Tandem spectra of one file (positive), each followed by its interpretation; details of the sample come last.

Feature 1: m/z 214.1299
{214.130; 100 = C8H16N5O2+ precursor / 155.082; 47 = C7H11N2O2+ / 127.087; 21 = C6H11N2O+ / 98.060; 19 = C5H8NO+ / 85.040; 11 = C3H5N2O+ / 197.104; 5 = C8H13N4O2+ / 71.049; 2 = C4H7O+}
Annotation: C8H16N5O2+; most likely C8H15N5O2 as [M+H]+. No structure assigned. Class: Carboxylic acids and derivatives. RT = 89 s.
Candidates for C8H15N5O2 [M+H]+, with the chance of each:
46% 2-[3-[(2S)-3,6-dioxopiperazin-2-yl]propyl]guanidine, NC(N)=NCCCC1NC(=O)CNC1=O
54% something else

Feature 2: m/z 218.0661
{84.045; 100 = C4H6NO+ / 126.055; 58 = C6H8NO2+ / 200.056; 44 = C8H10NO5+ / 158.045; 22 = C6H8NO4+ / 218.069; 21 / 112.039; 19 = C5H6NO2+ / 140.035; 9 = C6H6NO3+ / 138.054; 6 / 182.047; 6}
Annotation: The ion is C8H12NO6+. RT = 89 s

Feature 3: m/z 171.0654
{111.044; 100 = C6H7O2+ / 83.049; 66 = C5H7O+ / 171.065; 52 = C8H11O4+ precursor / 72.045; 47 / 89.071; 39 / 143.071; 37 = C7H11O3+ / 55.055; 26 = C4H7+ / 139.039; 16 = C7H7O3+ / 125.060; 16 = C7H9O2+ / 87.044; 11 = C4H7O2+ / 83.086; 7 = C6H11+ / 97.065; 6 = C6H9O+ / 61.029; 5 = C2H5O2+ / 130.018; 5 / 97.008; 5 / 153.055; 4 / 97.029; 3 / 88.953; 3}
Annotation: The ion is C8H11O4+. RT = 179 s

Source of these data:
Organism or sample type: Camellia sinensis
Instrument: Thermo Q-Exactive Focus
Study design: Chemical diversity of Chinese dark teas of different types, brands and storage ages was profiled by LC-MS. Metabolites shared between the teas and fungi isolated from them were compared.
Sample: material: dark tea leaves
Data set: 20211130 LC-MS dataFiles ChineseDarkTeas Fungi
Keywords: Chinese dark teas, fungi
MassIVE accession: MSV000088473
